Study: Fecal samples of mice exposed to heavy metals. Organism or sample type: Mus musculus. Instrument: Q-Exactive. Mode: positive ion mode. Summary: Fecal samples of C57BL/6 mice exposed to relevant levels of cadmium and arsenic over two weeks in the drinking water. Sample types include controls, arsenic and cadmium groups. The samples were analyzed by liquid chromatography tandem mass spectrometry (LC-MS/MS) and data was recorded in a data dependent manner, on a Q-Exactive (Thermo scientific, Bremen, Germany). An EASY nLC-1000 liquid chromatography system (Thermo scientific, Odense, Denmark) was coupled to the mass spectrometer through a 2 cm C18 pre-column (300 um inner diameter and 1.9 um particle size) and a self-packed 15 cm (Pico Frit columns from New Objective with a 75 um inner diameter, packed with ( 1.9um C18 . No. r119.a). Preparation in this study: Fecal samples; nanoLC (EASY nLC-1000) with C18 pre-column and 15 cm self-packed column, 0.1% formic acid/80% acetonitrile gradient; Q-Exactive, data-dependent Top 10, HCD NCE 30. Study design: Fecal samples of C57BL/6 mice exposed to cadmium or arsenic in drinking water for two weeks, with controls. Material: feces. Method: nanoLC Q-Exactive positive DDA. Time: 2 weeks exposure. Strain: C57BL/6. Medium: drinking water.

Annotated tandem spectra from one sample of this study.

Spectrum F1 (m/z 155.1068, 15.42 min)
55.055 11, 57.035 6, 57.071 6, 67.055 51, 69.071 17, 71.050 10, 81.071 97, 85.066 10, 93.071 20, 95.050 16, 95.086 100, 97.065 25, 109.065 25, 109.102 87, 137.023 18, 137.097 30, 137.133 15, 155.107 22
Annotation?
Likely formula C9H14O2 ([M+H]+, ion C9H15O2+). Confidence 0.82.
Annotated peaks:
  55.055 C4H7+
  57.035 C3H5O+ (loss of C6H10O)
  57.071 C4H9+ (loss of C5H6O2)
  67.055 C5H7+ (loss of C4H8O2)
  69.071 C5H9+ (loss of C4H6O2)
  71.050 C4H7O+ (loss of C5H8O)
  81.071 C6H9+ (loss of C3H6O2)
  85.066 C5H9O+ (loss of C4H6O)
  93.071 C7H9+ (loss of C2H6O2)
  95.050 C6H7O+ (loss of C3H8O)
  95.086 C7H11+ (loss of C2H4O2)
  97.065 C6H9O+ (loss of C3H6O)
  109.065 C7H9O+ (loss of C2H6O)
  109.102 C8H13+ (loss of CH2O2)
  137.097 C9H13O+ (loss of H2O)
  155.107 C9H15O2+ (precursor)
Ranked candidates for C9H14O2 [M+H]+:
  5-pent-1-enyloxolan-2-one, CCCC=CC1CCC(=O)O1 21%
  none of these 79%

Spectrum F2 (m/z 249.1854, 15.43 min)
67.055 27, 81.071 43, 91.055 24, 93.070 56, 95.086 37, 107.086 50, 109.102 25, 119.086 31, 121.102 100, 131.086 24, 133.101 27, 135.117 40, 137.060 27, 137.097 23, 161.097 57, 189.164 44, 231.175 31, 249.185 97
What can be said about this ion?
Composition C16H25O2+; not identified further. Confidence 1.00.
Annotated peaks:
  67.055 C5H7+
  81.071 C6H9+
  91.055 C7H7+
  93.070 C7H9+
  95.086 C7H11+
  107.086 C8H11+
  109.102 C8H13+
  119.086 C9H11+
  121.102 C9H13+
  131.086 C10H11+
  133.101 C10H13+
  135.117 C10H15+
  137.060 C8H9O2+
  137.097 C9H13O+
  161.097 C11H13O+ (loss of C5H12O)
  189.164 C14H21+ (loss of C2H4O2)
  231.175 C16H23O+ (loss of H2O)
  249.185 C16H25O2+ (precursor)

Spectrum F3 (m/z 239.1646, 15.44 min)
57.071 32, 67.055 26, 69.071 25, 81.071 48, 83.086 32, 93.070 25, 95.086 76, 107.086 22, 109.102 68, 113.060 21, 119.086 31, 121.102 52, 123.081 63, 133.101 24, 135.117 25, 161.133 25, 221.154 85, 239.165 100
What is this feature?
Composition C14H23O3+; not identified further. Confidence 1.00.
Annotated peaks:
  57.071 C4H9+
  67.055 C5H7+
  69.071 C5H9+
  81.071 C6H9+
  83.086 C6H11+
  93.070 C7H9+
  95.086 C7H11+
  107.086 C8H11+
  109.102 C8H13+
  113.060 C6H9O2+
  119.086 C9H11+
  121.102 C9H13+
  123.081 C8H11O+
  133.101 C10H13+
  135.117 C10H15+
  161.133 C12H17+ (loss of C2H6O3)
  221.154 C14H21O2+ (loss of H2O)
  239.165 C14H23O3+ (precursor)

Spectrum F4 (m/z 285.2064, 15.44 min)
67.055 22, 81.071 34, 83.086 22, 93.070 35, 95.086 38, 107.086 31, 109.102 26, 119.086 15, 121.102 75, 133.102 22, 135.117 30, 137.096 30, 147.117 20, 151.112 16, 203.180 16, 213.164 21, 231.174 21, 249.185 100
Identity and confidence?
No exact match. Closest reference: FA 18:2;O3 ([M+H-H2O]+ 311.2217), shifted by -26.0157 (-C2H2). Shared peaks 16, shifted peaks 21. Ion formula C16H29O4+. The link is tentative.
Annotated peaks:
  67.055 C5H7+
  81.071 C6H9+
  83.086 C6H11+
  93.070 C7H9+
  95.086 C7H11+
  107.086 C8H11+
  109.102 C8H13+
  119.086 C9H11+
  121.102 C9H13+
  133.102 C10H13+
  135.117 C10H15+
  137.096 C9H13O+
  147.117 C11H15+
  151.112 C10H15O+
  203.180 C15H23+ (loss of CH6O4)
  213.164 C16H21+ (loss of H8O4)
  231.174 C16H23O+ (loss of 3 H2O)
  249.185 C16H25O2+ (loss of 2 H2O)

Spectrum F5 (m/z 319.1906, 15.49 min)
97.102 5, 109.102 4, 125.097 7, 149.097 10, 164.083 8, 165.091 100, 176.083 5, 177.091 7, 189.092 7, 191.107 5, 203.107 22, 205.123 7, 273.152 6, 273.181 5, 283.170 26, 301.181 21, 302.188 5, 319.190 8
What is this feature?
Composition C19H27O4+; not identified further. Confidence 1.00.
Annotated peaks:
  97.102 C7H13+
  109.102 C8H13+
  125.097 C8H13O+
  149.097 C10H13O+
  165.091 C10H13O2+
  177.091 C11H13O2+
  189.092 C12H13O2+
  191.107 C12H15O2+
  203.107 C13H15O2+
  205.123 C13H17O2+
  283.170 C19H23O2+ (loss of 2 H2O)
  301.181 C19H25O3+ (loss of H2O)
  319.190 C19H27O4+ (precursor)

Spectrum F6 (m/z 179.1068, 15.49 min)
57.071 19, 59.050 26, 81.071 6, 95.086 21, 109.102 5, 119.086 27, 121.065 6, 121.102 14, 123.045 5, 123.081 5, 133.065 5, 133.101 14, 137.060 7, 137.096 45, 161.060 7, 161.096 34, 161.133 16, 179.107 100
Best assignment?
Composition C11H15O2+; not identified further. Confidence 1.00.
Annotated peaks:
  57.071 C4H9+
  59.050 C3H7O+
  81.071 C6H9+ (loss of C5H6O2)
  95.086 C7H11+ (loss of C4H4O2)
  109.102 C8H13+ (loss of C3H2O2)
  119.086 C9H11+ (loss of C2H4O2)
  121.065 C8H9O+ (loss of C3H6O)
  121.102 C9H13+ (loss of C2H2O2)
  123.045 C7H7O2+ (loss of C4H8)
  123.081 C8H11O+ (loss of C3H4O)
  133.065 C9H9O+ (loss of C2H6O)
  133.101 C10H13+ (loss of CH2O2)
  137.060 C8H9O2+ (loss of C3H6)
  137.096 C9H13O+ (loss of C2H2O)
  161.096 C11H13O+ (loss of H2O)
  179.107 C11H15O2+ (precursor)

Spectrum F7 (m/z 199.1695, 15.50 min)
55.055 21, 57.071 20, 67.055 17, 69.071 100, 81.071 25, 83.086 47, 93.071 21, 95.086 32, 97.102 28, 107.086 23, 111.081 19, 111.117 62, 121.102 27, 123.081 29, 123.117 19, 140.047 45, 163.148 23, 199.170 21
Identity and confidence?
Likely formula C12H22O2 ([M+H]+, ion C12H23O2+). Confidence 0.94.
Annotated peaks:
  55.055 C4H7+
  57.071 C4H9+
  67.055 C5H7+
  69.071 C5H9+
  81.071 C6H9+
  83.086 C6H11+
  93.071 C7H9+
  95.086 C7H11+
  97.102 C7H13+
  107.086 C8H11+ (loss of C4H12O2)
  111.081 C7H11O+ (loss of C5H12O)
  111.117 C8H15+ (loss of C4H8O2)
  121.102 C9H13+ (loss of C3H10O2)
  123.117 C9H15+ (loss of C3H8O2)
  163.148 C12H19+ (loss of 2 H2O)
  199.170 C12H23O2+ (precursor)
Ranked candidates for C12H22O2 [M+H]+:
  5-Dodecanolide, CCCCCCCC1CCCC(=O)O1 6%
  oct-7-enyl 2-methylpropanoate, C=CCCCCCCOC(=O)C(C)C 4%
  none of these 90%

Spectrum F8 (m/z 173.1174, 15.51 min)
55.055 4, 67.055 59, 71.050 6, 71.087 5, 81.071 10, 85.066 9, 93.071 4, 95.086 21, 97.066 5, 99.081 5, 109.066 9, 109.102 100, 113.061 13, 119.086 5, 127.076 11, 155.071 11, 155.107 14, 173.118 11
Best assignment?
Level 3: related to FA 9:2, with +H2O (+18.0106 Da). (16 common, 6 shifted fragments) That gives C9H17O3+. Reads as water added: a hydrated form, or a less dehydrated ion of the same compound. The formula is firmer than the structure.
Annotated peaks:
  55.055 C4H7+
  67.055 C5H7+
  71.050 C4H7O+
  81.071 C6H9+ (loss of C3H8O3)
  85.066 C5H9O+ (loss of C4H8O2)
  93.071 C7H9+ (loss of C2H8O3)
  95.086 C7H11+ (loss of C2H6O3)
  97.066 C6H9O+ (loss of C3H8O2)
  99.081 C6H11O+ (loss of C3H6O2)
  109.066 C7H9O+ (loss of C2H8O2)
  109.102 C8H13+ (loss of CH2O2 + H2O)
  113.061 C6H9O2+ (loss of C3H8O)
  119.086 C9H11+ (loss of 3 H2O)
  127.076 C7H11O2+ (loss of C2H6O)
  155.107 C9H15O2+ (loss of H2O)
  173.118 C9H17O3+ (precursor)

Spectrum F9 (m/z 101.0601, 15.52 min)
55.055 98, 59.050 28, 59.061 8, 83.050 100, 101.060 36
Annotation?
Composition C5H9O2+; not identified further. Class: Lactones. Confidence 1.00.
Annotated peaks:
  55.055 C4H7+ (loss of CH2O2)
  59.050 C3H7O+ (loss of C2H2O)
  83.050 C5H7O+ (loss of H2O)
  101.060 C5H9O2+ (precursor)

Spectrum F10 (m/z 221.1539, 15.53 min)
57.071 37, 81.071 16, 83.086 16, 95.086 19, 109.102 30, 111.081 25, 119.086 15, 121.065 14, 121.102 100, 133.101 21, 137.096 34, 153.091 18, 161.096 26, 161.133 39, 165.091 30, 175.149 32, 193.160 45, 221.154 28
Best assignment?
Composition C14H21O2+; not identified further. Confidence 1.00.
Annotated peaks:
  57.071 C4H9+
  81.071 C6H9+
  83.086 C6H11+
  95.086 C7H11+
  109.102 C8H13+
  111.081 C7H11O+
  119.086 C9H11+
  121.065 C8H9O+
  121.102 C9H13+
  133.101 C10H13+ (loss of C4H8O2)
  137.096 C9H13O+ (loss of C5H8O)
  153.091 C9H13O2+ (loss of C5H8)
  161.133 C12H17+ (loss of C2H4O2)
  165.091 C10H13O2+ (loss of C4H8)
  175.149 C13H19+ (loss of CH2O2)
  193.160 C13H21O+ (loss of CO)
  221.154 C14H21O2+ (precursor)

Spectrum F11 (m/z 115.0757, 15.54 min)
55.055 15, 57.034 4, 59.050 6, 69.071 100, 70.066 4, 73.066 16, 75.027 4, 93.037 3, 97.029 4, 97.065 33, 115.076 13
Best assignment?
Composition C6H11O2+; not identified further. Class: Lactones. Confidence 1.00.
Annotated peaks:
  55.055 C4H7+ (loss of C2H4O2)
  57.034 C3H5O+ (loss of C3H6O)
  59.050 C3H7O+ (loss of C3H4O)
  69.071 C5H9+ (loss of CH2O2)
  73.066 C4H9O+ (loss of C2H2O)
  97.065 C6H9O+ (loss of H2O)
  115.076 C6H11O2+ (precursor)

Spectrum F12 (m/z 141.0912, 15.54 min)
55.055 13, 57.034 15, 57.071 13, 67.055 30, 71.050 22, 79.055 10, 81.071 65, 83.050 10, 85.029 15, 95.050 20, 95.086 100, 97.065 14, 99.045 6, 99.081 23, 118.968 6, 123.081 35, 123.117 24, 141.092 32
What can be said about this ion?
Likely formula C8H12O2 ([M+H]+, ion C8H13O2+). Confidence 0.82.
Annotated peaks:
  55.055 C4H7+ (loss of C4H6O2)
  57.034 C3H5O+ (loss of C5H8O)
  57.071 C4H9+ (loss of C4H4O2)
  67.055 C5H7+ (loss of C3H6O2)
  71.050 C4H7O+ (loss of C4H6O)
  79.055 C6H7+ (loss of C2H6O2)
  81.071 C6H9+ (loss of C2H4O2)
  83.050 C5H7O+ (loss of C3H6O)
  85.029 C4H5O2+ (loss of C4H8)
  95.050 C6H7O+ (loss of C2H6O)
  95.086 C7H11+ (loss of CH2O2)
  97.065 C6H9O+ (loss of C2H4O)
  99.045 C5H7O2+ (loss of C3H6)
  99.081 C6H11O+ (loss of C2H2O)
  123.081 C8H11O+ (loss of H2O)
  141.092 C8H13O2+ (precursor)

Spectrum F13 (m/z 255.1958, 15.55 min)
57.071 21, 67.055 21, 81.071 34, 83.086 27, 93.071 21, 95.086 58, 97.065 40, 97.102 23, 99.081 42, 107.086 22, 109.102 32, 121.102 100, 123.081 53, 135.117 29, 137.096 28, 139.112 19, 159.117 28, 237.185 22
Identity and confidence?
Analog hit: 8-hydroxy-8-(3-octyloxiran-2-yl)octanoic acid | CCCCCCCCC1OC1C(O)CCCCCCC(=O)O | [M+H-H2O]+ | delta -42.0470 | -C3H6. (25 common, 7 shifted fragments) That gives C15H27O3+. Treat the relationship as a lead only.
Annotated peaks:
  57.071 C4H9+
  67.055 C5H7+
  81.071 C6H9+
  83.086 C6H11+
  93.071 C7H9+
  95.086 C7H11+
  97.065 C6H9O+
  97.102 C7H13+
  99.081 C6H11O+
  107.086 C8H11+
  109.102 C8H13+
  121.102 C9H13+
  123.081 C8H11O+
  135.117 C10H15+
  137.096 C9H13O+
  159.117 C12H15+ (loss of C3H12O3)
  237.185 C15H25O2+ (loss of H2O)

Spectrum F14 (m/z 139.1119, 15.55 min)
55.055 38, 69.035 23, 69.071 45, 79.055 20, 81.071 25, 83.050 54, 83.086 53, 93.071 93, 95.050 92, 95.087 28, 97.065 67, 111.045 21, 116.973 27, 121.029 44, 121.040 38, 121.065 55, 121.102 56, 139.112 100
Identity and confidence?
Composition C9H15O+; not identified further. Confidence 1.00.
Annotated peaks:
  55.055 C4H7+ (loss of C5H8O)
  69.035 C4H5O+ (loss of C5H10)
  69.071 C5H9+ (loss of C4H6O)
  79.055 C6H7+ (loss of C3H8O)
  81.071 C6H9+ (loss of C3H6O)
  83.050 C5H7O+ (loss of C4H8)
  83.086 C6H11+ (loss of C3H4O)
  93.071 C7H9+ (loss of C2H6O)
  95.050 C6H7O+ (loss of C3H8)
  95.087 C7H11+ (loss of C2H4O)
  97.065 C6H9O+ (loss of C3H6)
  121.102 C9H13+ (loss of H2O)
  139.112 C9H15O+ (precursor)

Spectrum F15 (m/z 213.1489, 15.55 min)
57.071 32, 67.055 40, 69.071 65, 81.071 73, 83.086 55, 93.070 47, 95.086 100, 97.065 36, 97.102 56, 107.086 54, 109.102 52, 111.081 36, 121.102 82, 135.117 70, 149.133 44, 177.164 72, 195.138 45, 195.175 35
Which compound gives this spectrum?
Composition C12H21O3+; not identified further. Confidence 1.00.
Annotated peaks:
  57.071 C4H9+
  67.055 C5H7+
  69.071 C5H9+
  81.071 C6H9+
  83.086 C6H11+
  93.070 C7H9+
  95.086 C7H11+
  97.065 C6H9O+
  97.102 C7H13+
  107.086 C8H11+
  109.102 C8H13+
  111.081 C7H11O+
  121.102 C9H13+ (loss of C3H8O3)
  135.117 C10H15+ (loss of C2H6O3)
  149.133 C11H17+ (loss of CH2O2 + H2O)
  195.138 C12H19O2+ (loss of H2O)

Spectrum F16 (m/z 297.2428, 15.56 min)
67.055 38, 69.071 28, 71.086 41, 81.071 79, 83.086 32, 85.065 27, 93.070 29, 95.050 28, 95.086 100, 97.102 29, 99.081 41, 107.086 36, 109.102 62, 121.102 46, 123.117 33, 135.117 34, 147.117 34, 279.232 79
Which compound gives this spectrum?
Composition C18H33O3+; not identified further. Confidence 1.00.
Annotated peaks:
  67.055 C5H7+
  69.071 C5H9+
  71.086 C5H11+
  81.071 C6H9+
  83.086 C6H11+
  85.065 C5H9O+
  93.070 C7H9+
  95.050 C6H7O+
  95.086 C7H11+
  97.102 C7H13+
  99.081 C6H11O+
  107.086 C8H11+
  109.102 C8H13+
  121.102 C9H13+
  123.117 C9H15+
  135.117 C10H15+
  147.117 C11H15+
  279.232 C18H31O2+ (loss of H2O)

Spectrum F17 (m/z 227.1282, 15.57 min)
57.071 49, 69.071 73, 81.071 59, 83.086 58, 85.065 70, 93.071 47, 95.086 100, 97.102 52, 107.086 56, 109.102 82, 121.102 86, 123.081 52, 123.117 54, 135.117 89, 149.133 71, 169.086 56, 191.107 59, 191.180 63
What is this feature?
Composition C12H19O4+; not identified further. Confidence 1.00.
Annotated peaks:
  57.071 C4H9+
  69.071 C5H9+
  81.071 C6H9+
  83.086 C6H11+
  85.065 C5H9O+
  93.071 C7H9+
  95.086 C7H11+
  97.102 C7H13+
  107.086 C8H11+
  109.102 C8H13+
  121.102 C9H13+
  123.081 C8H11O+
  123.117 C9H15+
  135.117 C10H15+ (loss of C2H4O4)
  149.133 C11H17+ (loss of CH2O4)
  169.086 C9H13O3+ (loss of C3H6O)
  191.107 C12H15O2+ (loss of 2 H2O)

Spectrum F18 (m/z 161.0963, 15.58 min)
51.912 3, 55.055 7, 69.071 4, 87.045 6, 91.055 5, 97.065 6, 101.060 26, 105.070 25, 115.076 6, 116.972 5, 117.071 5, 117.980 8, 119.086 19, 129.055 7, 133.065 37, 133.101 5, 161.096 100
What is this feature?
Composition C11H13O+; not identified further. Confidence 0.99.
Annotated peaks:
  55.055 C4H7+
  69.071 C5H9+ (loss of C6H4O)
  91.055 C7H7+ (loss of C4H6O)
  97.065 C6H9O+ (loss of C5H4)
  105.070 C8H9+ (loss of C3H4O)
  117.071 C9H9+ (loss of C2H4O)
  119.086 C9H11+ (loss of C2H2O)
  133.065 C9H9O+ (loss of C2H4)
  133.101 C10H13+ (loss of CO)
  161.096 C11H13O+ (precursor)
Ranked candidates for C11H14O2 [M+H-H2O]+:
  3-(4-ethylphenyl)propanoic Acid, CCc1ccc(CCC(=O)O)cc1 11%
  Ethyl 3-phenylpropionate, CCOC(=O)CCc1ccccc1 4%
  none of these 85%

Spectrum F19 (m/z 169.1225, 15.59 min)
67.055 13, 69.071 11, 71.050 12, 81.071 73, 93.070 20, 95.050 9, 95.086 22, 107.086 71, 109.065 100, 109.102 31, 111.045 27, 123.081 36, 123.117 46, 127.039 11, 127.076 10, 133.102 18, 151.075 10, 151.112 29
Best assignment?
Composition C10H17O2+; not identified further. Confidence 1.00.
Annotated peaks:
  67.055 C5H7+
  69.071 C5H9+
  71.050 C4H7O+ (loss of C6H10O)
  81.071 C6H9+ (loss of C4H8O2)
  93.070 C7H9+ (loss of C3H8O2)
  95.050 C6H7O+ (loss of C4H10O)
  95.086 C7H11+ (loss of C3H6O2)
  107.086 C8H11+ (loss of C2H6O2)
  109.065 C7H9O+ (loss of C3H8O)
  109.102 C8H13+ (loss of C2H4O2)
  111.045 C6H7O2+ (loss of C4H10)
  123.081 C8H11O+ (loss of C2H6O)
  123.117 C9H15+ (loss of CH2O2)
  127.076 C7H11O2+ (loss of C3H6)
  133.102 C10H13+ (loss of 2 H2O)
  151.112 C10H15O+ (loss of H2O)

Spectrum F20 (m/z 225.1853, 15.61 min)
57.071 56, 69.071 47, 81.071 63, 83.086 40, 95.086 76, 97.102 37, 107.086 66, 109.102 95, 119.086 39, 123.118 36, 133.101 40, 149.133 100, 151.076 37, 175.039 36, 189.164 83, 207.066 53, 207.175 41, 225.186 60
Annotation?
Composition C14H25O2+; not identified further. Confidence 1.00.
Annotated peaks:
  57.071 C4H9+
  69.071 C5H9+
  81.071 C6H9+
  83.086 C6H11+
  95.086 C7H11+
  97.102 C7H13+
  107.086 C8H11+
  109.102 C8H13+
  119.086 C9H11+
  123.118 C9H15+
  149.133 C11H17+ (loss of C3H8O2)
  189.164 C14H21+ (loss of 2 H2O)
  207.175 C14H23O+ (loss of H2O)
  225.186 C14H25O2+ (precursor)
